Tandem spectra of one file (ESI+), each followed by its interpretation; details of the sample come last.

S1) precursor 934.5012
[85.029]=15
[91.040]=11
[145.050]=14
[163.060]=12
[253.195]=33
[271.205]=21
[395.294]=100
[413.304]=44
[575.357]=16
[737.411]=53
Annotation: Ion C45H76NO19+, likely [M+NH4]+ of C45H72O19; structure open. Likely class: Steroids and steroid derivatives. Retention time: 5.2 min.
Ranked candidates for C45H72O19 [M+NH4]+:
  C=C(CCC1=C(C)C2C(CC3C4CCC5CC(OC6OC(CO)C(O)C(O)C6OC6OC(CO)C(O)C(O)C6O)CCC5(C)C4CC(O)C32C)O1)COC1OC(CO)C(O)C(O)C1O 7%
  C=C(CCC1=C(C)C2C(CC3C4CCC5CC(OC6OC(CO)C(O)C(O)C6OC6OC(CO)C(O)C(O)C6O)C(O)CC5(C)C4CCC32C)O1)COC1OC(CO)C(O)C(O)C1O 5%
  C=C(CCC1(O)OC2CC3C4CC=C5CC(OC6OC(CO)C(O)C(O)C6OC6OC(CO)C(O)C(O)C6O)CCC5(C)C4CCC3(C)C2C1C)COC1OC(CO)C(O)C(O)C1O (in silico) 5%
  CC1CCC2(OC1)OC1CC3C4CC=C5CC(OC6OC(CO)C(OC7OC(CO)C(O)C(O)C7OC7OC(CO)C(O)C(O)C7O)C(O)C6O)CCC5(C)C4CCC3(C)C1(O)C2C 4%
  other 79%
Fragment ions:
  85.029 C4H5O2+
  91.040 C3H7O3+
  145.050 C6H9O4+
  163.060 C6H11O5+
  253.195 C19H25+
  271.205 C19H27O+
  395.294 C27H39O2+
  413.304 C27H41O3+
  575.357 C33H51O8+
  737.411 C39H61O13+

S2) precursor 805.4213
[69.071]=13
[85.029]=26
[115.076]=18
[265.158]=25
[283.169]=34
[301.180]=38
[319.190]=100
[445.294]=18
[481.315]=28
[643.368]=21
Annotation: Ion C39H65O17+, likely [M+H]+ of C39H64O17; structure open. Likely class: Steroids and steroid derivatives. Retention time: 4.1 min.
Fragment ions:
  69.071 C5H9+
  85.029 C4H5O2+
  115.076 C6H11O2+
  265.158 C19H21O+
  283.169 C19H23O2+
  301.180 C19H25O3+
  319.190 C19H27O4+
  445.294 C27H41O5+
  481.315 C27H45O7+
  643.368 C33H55O12+

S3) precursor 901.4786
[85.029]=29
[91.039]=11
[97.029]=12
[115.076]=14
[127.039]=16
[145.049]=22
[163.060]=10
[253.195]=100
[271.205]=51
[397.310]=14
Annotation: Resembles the [M+H-H2O]+ spectrum of Protodeltonin (CC(CCC1(O)OC2CC3C4CC=C5CC(OC6OC(CO)C(OC7OC(CO)C(O)C(O)C7O)C(O)C6OC6OC(C)C(O)C(O)C6O)CCC5(C)C4CCC3(C)C2C1C)COC1OC(CO)C(O)C(O)C1O, m/z 1047.5371); the precursor differs by -C6H10O4. (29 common, 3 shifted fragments) Ion formula C45H73O18+. Treat the relationship as a lead only. Retention time: 5.0 min.
Fragment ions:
  85.029 C4H5O2+
  97.029 C5H5O2+
  115.076 C6H11O2+
  127.039 C6H7O3+
  145.049 C6H9O4+
  163.060 C6H11O5+
  253.195 C19H25+
  271.205 C19H27O+
  397.310 C27H41O2+

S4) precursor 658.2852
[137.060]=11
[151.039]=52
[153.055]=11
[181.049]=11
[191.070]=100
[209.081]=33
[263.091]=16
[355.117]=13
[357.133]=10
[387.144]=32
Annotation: Ion C34H44NO12+, likely [M+NH4]+ of C34H40O12; structure open. Retention time: 4.8 min.
Fragment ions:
  137.060 C8H9O2+
  151.039 C8H7O3+
  153.055 C8H9O3+
  181.049 C9H9O4+
  191.070 C11H11O3+
  209.081 C11H13O4+
  263.091 C14H15O5+
  355.117 C20H19O6+
  357.133 C20H21O6+
  387.144 C21H23O7+

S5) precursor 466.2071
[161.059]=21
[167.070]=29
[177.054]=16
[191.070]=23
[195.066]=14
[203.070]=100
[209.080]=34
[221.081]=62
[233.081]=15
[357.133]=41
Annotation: Ion C23H32NO9+, likely [M+NH4]+ of C23H28O9; structure open. Retention time: 4.0 min.
Fragment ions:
  161.059 C10H9O2+
  167.070 C9H11O3+
  177.054 C10H9O3+
  191.070 C11H11O3+
  195.066 C10H11O4+
  203.070 C12H11O3+
  209.080 C11H13O4+
  221.081 C12H13O4+
  233.081 C13H13O4+
  357.133 C20H21O6+

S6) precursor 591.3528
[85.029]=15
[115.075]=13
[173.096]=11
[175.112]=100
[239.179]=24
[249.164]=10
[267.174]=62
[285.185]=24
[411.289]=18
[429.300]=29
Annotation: Ion formula C33H51O9+; adduct and structure open. Likely class: Steroids and steroid derivatives. Retention time: 4.7 min.
Fragment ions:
  85.029 C4H5O2+
  115.075 C6H11O2+
  173.096 C12H13O+
  175.112 C12H15O+
  239.179 C18H23+
  249.164 C19H21+
  267.174 C19H23O+
  285.185 C19H25O2+
  411.289 C27H39O3+
  429.300 C27H41O4+

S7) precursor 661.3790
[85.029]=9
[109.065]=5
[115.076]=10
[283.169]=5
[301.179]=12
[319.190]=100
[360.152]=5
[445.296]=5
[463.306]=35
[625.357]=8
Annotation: Ion formula C33H57O13+; adduct and structure open. Another ion of the same compound would help confirm this. Retention time: 4.4 min.
Fragment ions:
  85.029 C4H5O2+
  109.065 C7H9O+
  115.076 C6H11O2+
  283.169 C19H23O2+
  301.179 C19H25O3+
  319.190 C19H27O4+
  463.306 C27H43O6+
  625.357 C33H53O11+ (loss of 2 H2O)

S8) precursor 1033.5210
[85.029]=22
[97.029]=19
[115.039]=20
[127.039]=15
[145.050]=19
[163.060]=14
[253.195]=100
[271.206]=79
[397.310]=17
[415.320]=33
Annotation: Level 3: related to the [M+H-H2O]+ ion of Protogracillin, CC(CCC1(O)OC2CC3C4CC=C5CC(OC6OC(CO)C(O)C(OC7OC(CO)C(O)C(O)C7O)C6OC6OC(C)C(O)C(O)C6O)CCC5(C)C4CCC3(C)C2C1C)COC1OC(CO)C(O)C(O)C1O, with -CH2 (-14.0157 Da). (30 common, 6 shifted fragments) Ion formula C50H81O22+. The scaffold is a hypothesis. Retention time: 4.9 min.
Fragment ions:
  85.029 C4H5O2+
  97.029 C5H5O2+
  115.039 C5H7O3+
  127.039 C6H7O3+
  145.050 C6H9O4+
  163.060 C6H11O5+
  253.195 C19H25+
  271.206 C19H27O+
  397.310 C27H41O2+
  415.320 C27H43O3+

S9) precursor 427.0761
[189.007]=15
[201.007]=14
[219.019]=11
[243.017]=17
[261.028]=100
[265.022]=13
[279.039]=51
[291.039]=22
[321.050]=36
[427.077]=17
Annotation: No annotation. Retention time: 1.9 min.

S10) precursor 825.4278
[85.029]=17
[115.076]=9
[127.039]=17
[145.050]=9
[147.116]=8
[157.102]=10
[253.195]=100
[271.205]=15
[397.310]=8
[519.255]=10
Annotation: Ion formula C42H65O16+; adduct and structure open. Retention time: 5.4 min.
Fragment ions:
  85.029 C4H5O2+
  115.076 C6H11O2+
  127.039 C6H7O3+
  145.050 C6H9O4+
  147.116 C11H15+
  157.102 C12H13+
  253.195 C19H25+
  271.205 C19H27O+
  397.310 C27H41O2+

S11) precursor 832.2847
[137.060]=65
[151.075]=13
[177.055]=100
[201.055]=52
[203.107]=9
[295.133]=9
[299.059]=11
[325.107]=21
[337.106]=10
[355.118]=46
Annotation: Unknown. Retention time: 6.0 min.

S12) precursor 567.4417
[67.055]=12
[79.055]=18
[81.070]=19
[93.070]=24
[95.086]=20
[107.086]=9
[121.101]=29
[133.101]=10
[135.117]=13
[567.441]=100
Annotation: Ion formula C37H59O4+; adduct and structure open. Retention time: 8.4 min.
Fragment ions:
  67.055 C5H7+
  79.055 C6H7+
  81.070 C6H9+
  93.070 C7H9+
  95.086 C7H11+
  107.086 C8H11+
  121.101 C9H13+
  133.101 C10H13+
  135.117 C10H15+
  567.441 C37H59O4+ (precursor)

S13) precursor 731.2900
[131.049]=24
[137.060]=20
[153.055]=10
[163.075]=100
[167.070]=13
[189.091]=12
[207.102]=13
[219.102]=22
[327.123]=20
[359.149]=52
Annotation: Ion formula C37H47O15+; adduct and structure open. Retention time: 4.9 min.
Fragment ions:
  131.049 C9H7O+
  137.060 C8H9O2+
  153.055 C8H9O3+
  163.075 C10H11O2+
  167.070 C9H11O3+
  189.091 C12H13O2+
  207.102 C12H15O3+
  219.102 C13H15O3+
  327.123 C19H19O5+
  359.149 C20H23O6+

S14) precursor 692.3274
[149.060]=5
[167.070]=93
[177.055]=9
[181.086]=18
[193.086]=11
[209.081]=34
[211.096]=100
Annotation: Ion C35H50NO13+, likely [M+NH4]+ of C35H46O13; structure open. Retention time: 4.8 min.
Fragment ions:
  149.060 C9H9O2+
  167.070 C9H11O3+
  177.055 C10H9O3+
  181.086 C10H13O3+
  193.086 C11H13O3+
  209.081 C11H13O4+
  211.096 C11H15O4+

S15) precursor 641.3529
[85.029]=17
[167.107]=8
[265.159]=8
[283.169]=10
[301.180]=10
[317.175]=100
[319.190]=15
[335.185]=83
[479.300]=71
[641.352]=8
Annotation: Ion formula C33H53O12+; adduct and structure open. Retention time: 4.3 min.
Fragment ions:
  85.029 C4H5O2+
  167.107 C10H15O2+
  265.159 C19H21O+
  283.169 C19H23O2+
  301.180 C19H25O3+
  317.175 C19H25O4+
  319.190 C19H27O4+
  335.185 C19H27O5+
  479.300 C27H43O7+
  641.352 C33H53O12+ (precursor)

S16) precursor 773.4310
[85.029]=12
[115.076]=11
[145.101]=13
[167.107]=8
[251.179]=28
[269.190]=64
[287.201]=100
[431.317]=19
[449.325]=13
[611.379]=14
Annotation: Ion C39H65O15+, likely [M+H]+ of C39H64O15; structure open. Likely class: Steroids and steroid derivatives. Retention time: 4.6 min.
Fragment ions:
  85.029 C4H5O2+
  115.076 C6H11O2+
  145.101 C11H13+
  167.107 C10H15O2+
  251.179 C19H23+
  269.190 C19H25O+
  287.201 C19H27O2+
  431.317 C27H43O4+
  449.325 C27H45O5+
  611.379 C33H55O10+

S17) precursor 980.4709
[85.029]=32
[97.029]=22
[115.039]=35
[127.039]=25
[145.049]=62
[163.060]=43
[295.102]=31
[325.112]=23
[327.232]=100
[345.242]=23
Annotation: Ion C45H74NO22+, likely [M+NH4]+ of C45H70O22; structure open. Likely class: Steroids and steroid derivatives. Retention time: 5.7 min.
Fragment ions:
  85.029 C4H5O2+
  97.029 C5H5O2+
  115.039 C5H7O3+
  127.039 C6H7O3+
  145.049 C6H9O4+
  163.060 C6H11O5+
  295.102 C11H19O9+
  325.112 C12H21O10+
  327.232 C22H31O2+
  345.242 C22H33O3+

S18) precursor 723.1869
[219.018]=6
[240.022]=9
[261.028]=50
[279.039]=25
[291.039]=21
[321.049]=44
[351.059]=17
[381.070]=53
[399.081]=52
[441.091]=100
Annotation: Best formula C23H38N4O20S as [M+H]+; not identified further. Retention time: 1.9 min.

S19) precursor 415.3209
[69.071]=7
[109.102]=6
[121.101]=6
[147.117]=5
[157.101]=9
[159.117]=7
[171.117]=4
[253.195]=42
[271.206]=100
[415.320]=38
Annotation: [M+H]+, C27H42O3, CC1CCC2(OC1)OC1CC3C4CC=C5CC(O)CCC5(C)C4CCC3(C)C1C2C, diosgenin [level 2]. Compound class: Lipids and lipid-like molecules / Prenol lipids. Retention time: 5.6 min.
Fragment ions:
  109.102 C8H13+
  121.101 C9H13+
  147.117 C11H15+
  157.101 C12H13+
  159.117 C12H15+
  171.117 C13H15+
  253.195 C19H25+
  271.206 C19H27O+
  415.320 C27H43O3+ (precursor)

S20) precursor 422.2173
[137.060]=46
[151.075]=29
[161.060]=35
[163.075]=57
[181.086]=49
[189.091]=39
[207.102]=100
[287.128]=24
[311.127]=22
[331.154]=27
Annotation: Ion C22H32NO7+, likely [M+NH4]+ of C22H28O7; structure open. Retention time: 3.9 min.
Fragment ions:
  137.060 C8H9O2+
  151.075 C9H11O2+
  161.060 C10H9O2+
  163.075 C10H11O2+
  181.086 C10H13O3+
  189.091 C12H13O2+
  207.102 C12H15O3+
  287.128 C17H19O4+
  311.127 C19H19O4+
  331.154 C19H23O5+ (loss of C3H9NO2)

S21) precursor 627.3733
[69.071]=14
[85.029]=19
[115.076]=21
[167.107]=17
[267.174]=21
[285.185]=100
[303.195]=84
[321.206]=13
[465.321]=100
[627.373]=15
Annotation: Ion formula C33H55O11+; adduct and structure open. Likely class: Steroids and steroid derivatives. Retention time: 4.9 min.
Fragment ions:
  69.071 C5H9+
  85.029 C4H5O2+
  115.076 C6H11O2+
  167.107 C10H15O2+
  267.174 C19H23O+
  285.185 C19H25O2+
  303.195 C19H27O3+
  321.206 C19H29O4+
  465.321 C27H45O6+
  627.373 C33H55O11+ (precursor)

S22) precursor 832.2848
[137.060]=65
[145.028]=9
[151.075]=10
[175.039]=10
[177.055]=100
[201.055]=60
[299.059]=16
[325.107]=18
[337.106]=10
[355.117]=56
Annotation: Unassigned. Retention time: 6.0 min.

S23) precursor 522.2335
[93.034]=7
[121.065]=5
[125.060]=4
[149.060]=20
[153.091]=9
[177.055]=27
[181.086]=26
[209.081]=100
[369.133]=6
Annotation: Ion C26H36NO10+, likely [M+NH4]+ of C26H32O10; structure open. Retention time: 4.4 min.
Fragment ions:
  93.034 C6H5O+
  121.065 C8H9O+
  149.060 C9H9O2+
  153.091 C9H13O2+
  177.055 C10H9O3+
  181.086 C10H13O3+
  209.081 C11H13O4+

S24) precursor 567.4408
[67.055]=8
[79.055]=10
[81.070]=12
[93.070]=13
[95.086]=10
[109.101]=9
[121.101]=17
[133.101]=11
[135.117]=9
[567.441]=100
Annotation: Ion formula C37H59O4+; adduct and structure open. Retention time: 7.2 min.
Fragment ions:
  67.055 C5H7+
  79.055 C6H7+
  81.070 C6H9+
  93.070 C7H9+
  95.086 C7H11+
  109.101 C8H13+
  121.101 C9H13+
  133.101 C10H13+
  135.117 C10H15+
  567.441 C37H59O4+ (precursor)

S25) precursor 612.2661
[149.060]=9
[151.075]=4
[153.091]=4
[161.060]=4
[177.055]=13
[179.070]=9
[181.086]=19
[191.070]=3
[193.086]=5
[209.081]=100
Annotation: Ion C29H42NO13+, likely [M+NH4]+ of C29H38O13; structure open. Retention time: 1.9 min.
Fragment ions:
  149.060 C9H9O2+
  161.060 C10H9O2+
  177.055 C10H9O3+
  179.070 C10H11O3+
  181.086 C10H13O3+
  193.086 C11H13O3+
  209.081 C11H13O4+

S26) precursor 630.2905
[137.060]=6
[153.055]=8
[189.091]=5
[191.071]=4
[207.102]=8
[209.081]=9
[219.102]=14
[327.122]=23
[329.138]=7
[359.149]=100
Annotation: Ion C33H44NO11+, likely [M+NH4]+ of C33H40O11; structure open. Retention time: 4.5 min.
Fragment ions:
  137.060 C8H9O2+
  153.055 C8H9O3+
  189.091 C12H13O2+
  191.071 C11H11O3+
  207.102 C12H15O3+
  209.081 C11H13O4+
  219.102 C13H15O3+
  327.122 C19H19O5+
  329.138 C19H21O5+
  359.149 C20H23O6+

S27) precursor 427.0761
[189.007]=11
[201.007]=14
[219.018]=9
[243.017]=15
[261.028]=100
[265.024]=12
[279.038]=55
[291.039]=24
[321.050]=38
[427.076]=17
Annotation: Not annotated. Retention time: 1.9 min.

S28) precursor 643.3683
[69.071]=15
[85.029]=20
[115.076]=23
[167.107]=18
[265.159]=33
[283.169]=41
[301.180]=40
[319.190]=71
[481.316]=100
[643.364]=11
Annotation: Ion C33H55O12+, likely [M+H]+ of C33H54O12; structure open. Likely class: Steroids and steroid derivatives. Retention time: 4.7 min.
Fragment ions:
  69.071 C5H9+
  85.029 C4H5O2+
  115.076 C6H11O2+
  167.107 C10H15O2+
  265.159 C19H21O+
  283.169 C19H23O2+
  301.180 C19H25O3+
  319.190 C19H27O4+
  481.316 C27H45O7+
  643.364 C33H55O12+ (precursor)

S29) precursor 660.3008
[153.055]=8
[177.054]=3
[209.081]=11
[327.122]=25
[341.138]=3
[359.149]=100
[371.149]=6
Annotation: Ion C34H46NO12+, likely [M+NH4]+ of C34H42O12; structure open. Retention time: 4.7 min.
Fragment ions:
  153.055 C8H9O3+
  209.081 C11H13O4+
  327.122 C19H19O5+
  359.149 C20H23O6+
  371.149 C21H23O6+

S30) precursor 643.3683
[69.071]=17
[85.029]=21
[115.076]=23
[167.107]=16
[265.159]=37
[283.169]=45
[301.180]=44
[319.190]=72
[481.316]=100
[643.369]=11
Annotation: Ion C33H55O12+, likely [M+H]+ of C33H54O12; structure open. Likely class: Steroids and steroid derivatives. Retention time: 4.1 min.
Fragment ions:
  69.071 C5H9+
  85.029 C4H5O2+
  115.076 C6H11O2+
  167.107 C10H15O2+
  265.159 C19H21O+
  283.169 C19H23O2+
  301.180 C19H25O3+
  319.190 C19H27O4+
  481.316 C27H45O7+
  643.369 C33H55O12+ (precursor)

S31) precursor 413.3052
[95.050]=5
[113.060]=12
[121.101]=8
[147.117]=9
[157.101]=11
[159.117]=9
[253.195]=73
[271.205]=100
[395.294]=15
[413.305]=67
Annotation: Level 3: related to the [M+H]+ ion of diosgenin, CC1CCC2(OC1)OC1CC3C4CC=C5CC(O)CCC5(C)C4CCC3(C)C1C2C, with -H2 (-2.0157 Da). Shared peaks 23, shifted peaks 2. Ion C27H41O3+, neutral C27H40O3. The formula is firmer than the structure. Retention time: 5.9 min.
Fragment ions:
  121.101 C9H13+
  147.117 C11H15+
  157.101 C12H13+
  159.117 C12H15+
  253.195 C19H25+
  271.205 C19H27O+
  413.305 C27H41O3+ (precursor)

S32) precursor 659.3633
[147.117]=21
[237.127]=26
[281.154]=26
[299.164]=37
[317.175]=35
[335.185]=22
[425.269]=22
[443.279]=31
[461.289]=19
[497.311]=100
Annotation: Ion C33H55O13+, likely [M+H]+ of C33H54O13; structure open. Likely class: Steroids and steroid derivatives. Retention time: 4.2 min.
Fragment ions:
  147.117 C11H15+
  237.127 C17H17O+
  281.154 C19H21O2+
  299.164 C19H23O3+
  317.175 C19H25O4+
  335.185 C19H27O5+
  461.289 C27H41O6+
  497.311 C27H45O8+

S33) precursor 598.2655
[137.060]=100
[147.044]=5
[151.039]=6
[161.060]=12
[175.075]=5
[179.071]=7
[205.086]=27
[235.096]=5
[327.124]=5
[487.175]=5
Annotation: Ion C32H40NO10+, likely [M+NH4]+ of C32H36O10; structure open. Retention time: 4.7 min.
Fragment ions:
  137.060 C8H9O2+
  147.044 C9H7O2+
  151.039 C8H7O3+
  161.060 C10H9O2+
  175.075 C11H11O2+
  179.071 C10H11O3+
  205.086 C12H13O3+
  235.096 C13H15O4+
  327.124 C19H19O5+
  487.175 C29H27O7+

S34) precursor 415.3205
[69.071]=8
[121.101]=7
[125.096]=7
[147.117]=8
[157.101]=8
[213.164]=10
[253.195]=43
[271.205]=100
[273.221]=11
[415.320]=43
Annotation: C27H42O3, [M+H]+: diosgenin or an isomer (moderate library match). CC1CCC2(OC1)OC1CC3C4CC=C5CC(O)CCC5(C)C4CCC3(C)C1C2C. (Lipids and lipid-like molecules > Prenol lipids). Retention time: 5.0 min.
Fragment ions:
  121.101 C9H13+
  125.096 C8H13O+
  147.117 C11H15+
  157.101 C12H13+
  213.164 C16H21+
  253.195 C19H25+
  271.205 C19H27O+
  415.320 C27H43O3+ (precursor)

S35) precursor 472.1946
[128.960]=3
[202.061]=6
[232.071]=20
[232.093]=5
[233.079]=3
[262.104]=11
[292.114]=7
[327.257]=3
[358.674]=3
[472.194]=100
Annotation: Ion formula C23H31NNaO8+; adduct and structure open. Another ion of the same compound would help confirm this. Retention time: 3.7 min.
Fragment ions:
  202.061 C10H11NaO3+•
  232.071 C11H13NaO4+•
  233.079 C11H14NaO4+
  262.104 C12H17NNaO4+
  472.194 C23H31NNaO8+ (precursor)

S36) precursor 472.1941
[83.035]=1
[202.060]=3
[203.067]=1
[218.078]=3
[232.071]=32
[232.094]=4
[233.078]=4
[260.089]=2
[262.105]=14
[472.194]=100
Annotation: Ion formula C23H31NNaO8+; adduct and structure open. Another ion of the same compound would help confirm this. Retention time: 4.1 min.
Fragment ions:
  202.060 C10H11NaO3+•
  203.067 C10H12NaO3+
  218.078 C10H13NNaO3+
  232.071 C11H13NaO4+•
  232.094 C11H15NNaO3+
  233.078 C11H14NaO4+
  260.089 C12H15NNaO4+
  262.105 C12H17NNaO4+
  472.194 C23H31NNaO8+ (precursor)

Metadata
Organism: Clivia miniata
Mass spectrometer: Orbitrap Fusion
Setting: botanical garden, adult live plants
Material: leaf
Project: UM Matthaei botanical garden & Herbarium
